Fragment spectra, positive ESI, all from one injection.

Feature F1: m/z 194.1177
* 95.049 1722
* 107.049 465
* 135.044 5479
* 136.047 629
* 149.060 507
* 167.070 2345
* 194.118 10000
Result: Composition C11H16NO2+; not identified further. Elutes at 9.9 min.
Peak assignments: m/z 95.049 C6H7O+ (C5H9NO lost); m/z 107.049 C7H7O+ (C4H9NO lost); m/z 135.044 C8H7O2+ (C3H9N lost); m/z 149.060 C9H9O2+ (C2H7N lost); m/z 194.118 precursor

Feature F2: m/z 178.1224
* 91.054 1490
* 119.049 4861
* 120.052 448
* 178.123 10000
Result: Composition C11H16NO+; not identified further. Elutes at 10.1 min.
Peak assignments: m/z 91.054 C7H7+ (C4H9NO lost); m/z 119.049 C8H7O+ (C3H9N lost); m/z 178.123 precursor

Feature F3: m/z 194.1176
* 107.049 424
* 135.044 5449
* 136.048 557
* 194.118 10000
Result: Composition C11H16NO2+; not identified further. Elutes at 9.7 min.
Peak assignments: m/z 107.049 C7H7O+ (C4H9NO lost); m/z 135.044 C8H7O2+ (C3H9N lost); m/z 194.118 precursor

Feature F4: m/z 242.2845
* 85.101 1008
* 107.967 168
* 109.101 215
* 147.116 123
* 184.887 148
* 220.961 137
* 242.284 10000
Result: Composition C16H36N+; not identified further. Class: Organonitrogen compounds. Elutes at 9.7 min.
Peak assignments: m/z 85.101 C6H13+; m/z 242.284 precursor

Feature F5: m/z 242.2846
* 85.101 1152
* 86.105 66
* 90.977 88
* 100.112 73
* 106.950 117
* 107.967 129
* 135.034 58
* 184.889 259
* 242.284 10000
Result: Composition C16H36N+; not identified further. Class: Organonitrogen compounds. Elutes at 9.9 min.
Peak assignments: m/z 85.101 C6H13+; m/z 100.112 C6H14N+; m/z 242.284 precursor

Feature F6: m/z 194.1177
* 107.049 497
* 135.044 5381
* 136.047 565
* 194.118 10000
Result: Composition C11H16NO2+; not identified further. Elutes at 9.6 min.
Peak assignments: m/z 107.049 C7H7O+ (C4H9NO lost); m/z 135.044 C8H7O2+ (C3H9N lost); m/z 194.118 precursor

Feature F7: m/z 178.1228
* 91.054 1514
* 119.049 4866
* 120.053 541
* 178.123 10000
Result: Composition C11H16NO+; not identified further. Elutes at 9.8 min.
Peak assignments: m/z 91.054 C7H7+ (C4H9NO lost); m/z 119.049 C8H7O+ (C3H9N lost); m/z 178.123 precursor

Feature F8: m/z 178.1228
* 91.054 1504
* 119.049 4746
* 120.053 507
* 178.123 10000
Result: Composition C11H16NO+; not identified further. Elutes at 9.6 min.
Peak assignments: m/z 91.054 C7H7+ (C4H9NO lost); m/z 119.049 C8H7O+ (C3H9N lost); m/z 178.123 precursor
Structure candidates for C11H16NO [M]+, most likely first: trimethyl(phenacyl)azanium, C[N+](C)(C)CC(=O)c1ccccc1 (0.15); (2-formylphenyl)methyl-trimethylazanium, C[N+](C)(C)Cc1ccccc1C=O (0.05); not listed (0.80)

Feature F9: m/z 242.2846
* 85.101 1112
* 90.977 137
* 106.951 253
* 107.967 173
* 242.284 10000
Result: Composition C16H36N+; not identified further. Class: Organonitrogen compounds. Elutes at 9.6 min.
Peak assignments: m/z 85.101 C6H13+; m/z 242.284 precursor

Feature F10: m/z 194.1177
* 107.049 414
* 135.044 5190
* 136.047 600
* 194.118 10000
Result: Composition C11H16NO2+; not identified further. Elutes at 9.5 min.
Peak assignments: m/z 107.049 C7H7O+ (C4H9NO lost); m/z 135.044 C8H7O2+ (C3H9N lost); m/z 194.118 precursor

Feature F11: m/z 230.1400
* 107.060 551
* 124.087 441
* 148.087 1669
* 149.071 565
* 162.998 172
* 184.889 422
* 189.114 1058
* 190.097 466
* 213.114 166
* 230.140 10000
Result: Composition C12H16N5+; not identified further. Elutes at 10.2 min.
Peak assignments: m/z 107.060 C6H7N2+; m/z 124.087 C6H10N3+; m/z 148.087 C8H10N3+ (C4H6N2 lost); m/z 189.114 C10H13N4+ (C2H3N lost); m/z 213.114 C12H13N4+ (NH3 lost); m/z 230.140 precursor

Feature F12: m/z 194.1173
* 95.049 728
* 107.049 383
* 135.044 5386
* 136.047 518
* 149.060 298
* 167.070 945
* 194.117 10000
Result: Composition C11H16NO2+; not identified further. Elutes at 10.1 min.
Peak assignments: m/z 95.049 C6H7O+ (C5H9NO lost); m/z 107.049 C7H7O+ (C4H9NO lost); m/z 135.044 C8H7O2+ (C3H9N lost); m/z 149.060 C9H9O2+ (C2H7N lost); m/z 194.117 precursor

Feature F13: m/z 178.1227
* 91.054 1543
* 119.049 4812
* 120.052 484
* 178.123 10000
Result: Composition C11H16NO+; not identified further. Elutes at 9.9 min.
Peak assignments: m/z 91.054 C7H7+ (C4H9NO lost); m/z 119.049 C8H7O+ (C3H9N lost); m/z 178.123 precursor
Structure candidates for C11H16NO [M]+, most likely first: trimethyl(phenacyl)azanium, C[N+](C)(C)CC(=O)c1ccccc1 (0.15); (2-formylphenyl)methyl-trimethylazanium, C[N+](C)(C)Cc1ccccc1C=O (0.05); not listed (0.80)

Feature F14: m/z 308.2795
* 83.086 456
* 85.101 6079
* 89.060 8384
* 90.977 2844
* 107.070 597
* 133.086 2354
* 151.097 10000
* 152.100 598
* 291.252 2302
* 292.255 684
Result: Likely formula C16H34O4 ([M+NH4]+, ion C16H38NO4+). Class: Organooxygen compounds. Elutes at 10.1 min.
Peak assignments: m/z 83.086 C6H11+; m/z 85.101 C6H13+; m/z 107.070 C4H11O3+; m/z 151.097 C6H15O4+; m/z 291.252 C16H35O4+ (NH3 lost)
Structure candidates for C16H34O4 [M+NH4]+, most likely first: 2-[2-(2-decoxyethoxy)ethoxy]ethanol, CCCCCCCCCCOCCOCCOCCO (0.49); 2-[2-[2-(8-methylnonoxy)ethoxy]ethoxy]ethanol, CC(C)CCCCCCCOCCOCCOCCO (0.14); 2-[2-[2-(3-methylnonoxy)ethoxy]ethoxy]ethanol, CCCCCCC(C)CCOCCOCCOCCO (0.06); 2-[2-[2-(7-methylnonoxy)ethoxy]ethoxy]ethanol, CCC(C)CCCCCCOCCOCCOCCO (0.04); not listed (0.27)

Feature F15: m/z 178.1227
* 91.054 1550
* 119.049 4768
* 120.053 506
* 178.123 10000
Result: Composition C11H16NO+; not identified further. Elutes at 9.5 min.
Peak assignments: m/z 91.054 C7H7+ (C4H9NO lost); m/z 119.049 C8H7O+ (C3H9N lost); m/z 178.123 precursor
Structure candidates for C11H16NO [M]+, most likely first: trimethyl(phenacyl)azanium, C[N+](C)(C)CC(=O)c1ccccc1 (0.15); (2-formylphenyl)methyl-trimethylazanium, C[N+](C)(C)Cc1ccccc1C=O (0.05); not listed (0.80)

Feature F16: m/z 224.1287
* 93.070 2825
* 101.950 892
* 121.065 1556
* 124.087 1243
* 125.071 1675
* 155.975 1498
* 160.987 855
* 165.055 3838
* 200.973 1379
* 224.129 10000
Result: Composition C12H18NO3+; not identified further. Elutes at 9.4 min.
Peak assignments: m/z 93.070 C7H9+; m/z 121.065 C8H9O+; m/z 165.055 C9H9O3+ (C3H9N lost); m/z 224.129 precursor

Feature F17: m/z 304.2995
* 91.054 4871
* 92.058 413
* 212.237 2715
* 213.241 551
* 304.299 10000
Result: Benzododecinium, CCCCCCCCCCCC[N+](C)(C)Cc1ccccc1 or a close isomer (C21H38N, [M]+). Class: Benzene and substituted derivatives. Elutes at 9.9 min.
Peak assignments: m/z 91.054 C7H7+; m/z 212.237 C14H30N+ (C7H8 lost); m/z 304.299 precursor
Structure candidates for C21H38N [M]+, most likely first: Benzododecinium, CCCCCCCCCCCC[N+](C)(C)Cc1ccccc1 (0.96); not listed (0.04)

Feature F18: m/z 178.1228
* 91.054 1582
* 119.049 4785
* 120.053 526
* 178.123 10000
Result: Composition C11H16NO+; not identified further. Elutes at 9.7 min.
Peak assignments: m/z 91.054 C7H7+ (C4H9NO lost); m/z 119.049 C8H7O+ (C3H9N lost); m/z 178.123 precursor
Structure candidates for C11H16NO [M]+, most likely first: trimethyl(phenacyl)azanium, C[N+](C)(C)CC(=O)c1ccccc1 (0.15); (2-formylphenyl)methyl-trimethylazanium, C[N+](C)(C)Cc1ccccc1C=O (0.05); not listed (0.80)

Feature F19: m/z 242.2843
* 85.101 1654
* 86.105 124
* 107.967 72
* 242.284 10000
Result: Composition C16H36N+; not identified further. Class: Organonitrogen compounds. Elutes at 10.1 min.
Peak assignments: m/z 85.101 C6H13+; m/z 242.284 precursor

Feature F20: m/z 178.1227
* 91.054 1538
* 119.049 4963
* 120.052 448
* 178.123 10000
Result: Composition C11H16NO+; not identified further. Elutes at 10.0 min.
Peak assignments: m/z 91.054 C7H7+ (C4H9NO lost); m/z 119.049 C8H7O+ (C3H9N lost); m/z 178.123 precursor
Structure candidates for C11H16NO [M]+, most likely first: trimethyl(phenacyl)azanium, C[N+](C)(C)CC(=O)c1ccccc1 (0.15); (2-formylphenyl)methyl-trimethylazanium, C[N+](C)(C)Cc1ccccc1C=O (0.05); not listed (0.80)

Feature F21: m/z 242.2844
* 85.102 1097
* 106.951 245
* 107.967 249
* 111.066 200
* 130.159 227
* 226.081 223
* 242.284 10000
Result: Composition C16H36N+; not identified further. Class: Organonitrogen compounds. Elutes at 9.4 min.
Peak assignments: m/z 85.102 C6H13+; m/z 130.159 C8H20N+; m/z 242.284 precursor

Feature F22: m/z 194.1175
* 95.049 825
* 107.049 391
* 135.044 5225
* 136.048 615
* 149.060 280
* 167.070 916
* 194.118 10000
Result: Composition C11H16NO2+; not identified further. Elutes at 10.0 min.
Peak assignments: m/z 95.049 C6H7O+ (C5H9NO lost); m/z 107.049 C7H7O+ (C4H9NO lost); m/z 135.044 C8H7O2+ (C3H9N lost); m/z 149.060 C9H9O2+ (C2H7N lost); m/z 194.118 precursor

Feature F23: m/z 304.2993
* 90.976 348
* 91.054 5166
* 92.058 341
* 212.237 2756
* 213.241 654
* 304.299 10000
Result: Benzododecinium, CCCCCCCCCCCC[N+](C)(C)Cc1ccccc1 or a close isomer (C21H38N, [M]+). Class: Benzene and substituted derivatives. Elutes at 10.1 min.
Peak assignments: m/z 91.054 C7H7+; m/z 212.237 C14H30N+ (C7H8 lost); m/z 304.299 precursor
Structure candidates for C21H38N [M]+, most likely first: Benzododecinium, CCCCCCCCCCCC[N+](C)(C)Cc1ccccc1 (0.92); not listed (0.08)

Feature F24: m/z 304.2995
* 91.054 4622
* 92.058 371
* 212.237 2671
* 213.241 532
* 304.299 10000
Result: Benzododecinium, CCCCCCCCCCCC[N+](C)(C)Cc1ccccc1 or a close isomer (C21H38N, [M]+). Class: Benzene and substituted derivatives. Elutes at 10.0 min.
Peak assignments: m/z 91.054 C7H7+; m/z 212.237 C14H30N+ (C7H8 lost); m/z 304.299 precursor
Structure candidates for C21H38N [M]+, most likely first: Benzododecinium, CCCCCCCCCCCC[N+](C)(C)Cc1ccccc1 (0.93); not listed (0.07)

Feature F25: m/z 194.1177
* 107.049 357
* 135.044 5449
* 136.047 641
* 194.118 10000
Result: Composition C11H16NO2+; not identified further. Elutes at 9.4 min.
Peak assignments: m/z 107.049 C7H7O+ (C4H9NO lost); m/z 135.044 C8H7O2+ (C3H9N lost); m/z 194.118 precursor

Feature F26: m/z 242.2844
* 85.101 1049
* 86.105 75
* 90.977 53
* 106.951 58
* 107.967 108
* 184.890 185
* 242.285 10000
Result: Composition C16H36N+; not identified further. Class: Organonitrogen compounds. Elutes at 10.0 min.
Peak assignments: m/z 85.101 C6H13+; m/z 242.285 precursor

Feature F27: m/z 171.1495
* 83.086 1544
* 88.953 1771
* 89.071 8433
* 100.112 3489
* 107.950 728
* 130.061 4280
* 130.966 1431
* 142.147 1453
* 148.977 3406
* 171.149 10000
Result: Likely formula C9H18N2O ([M+H]+, ion C9H19N2O+). Elutes at 9.5 min.
Peak assignments: m/z 83.086 C6H11+ (C3H8N2O lost); m/z 89.071 C3H9N2O+ (C6H10 lost); m/z 100.112 C6H14N+ (C3H5NO lost); m/z 171.149 precursor
Structure candidates for C9H18N2O [M+H]+, most likely first: 2-amino-N-cyclohexylpropanamide, CC(N)C(=O)NC1CCCCC1 (0.20); 1-Cyclohexyl-3-ethylurea, CCNC(=O)NC1CCCCC1 (0.08); not listed (0.72)

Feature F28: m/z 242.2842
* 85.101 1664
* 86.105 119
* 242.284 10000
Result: Composition C16H36N+; not identified further. Class: Organonitrogen compounds. Elutes at 10.1 min.
Peak assignments: m/z 85.101 C6H13+; m/z 242.284 precursor

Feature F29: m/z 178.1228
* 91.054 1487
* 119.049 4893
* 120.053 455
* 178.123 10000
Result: Composition C11H16NO+; not identified further. Elutes at 9.4 min.
Peak assignments: m/z 91.054 C7H7+ (C4H9NO lost); m/z 119.049 C8H7O+ (C3H9N lost); m/z 178.123 precursor
Structure candidates for C11H16NO [M]+, most likely first: trimethyl(phenacyl)azanium, C[N+](C)(C)CC(=O)c1ccccc1 (0.15); (2-formylphenyl)methyl-trimethylazanium, C[N+](C)(C)Cc1ccccc1C=O (0.05); not listed (0.80)

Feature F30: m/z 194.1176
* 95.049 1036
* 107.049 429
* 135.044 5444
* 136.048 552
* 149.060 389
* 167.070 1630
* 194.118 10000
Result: Composition C11H16NO2+; not identified further. Elutes at 9.9 min.
Peak assignments: m/z 95.049 C6H7O+ (C5H9NO lost); m/z 107.049 C7H7O+ (C4H9NO lost); m/z 135.044 C8H7O2+ (C3H9N lost); m/z 149.060 C9H9O2+ (C2H7N lost); m/z 194.118 precursor

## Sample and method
Instrument: Q Exactive
Run type: blank
Project: Marine DOM Hawaii K-Bay Survey
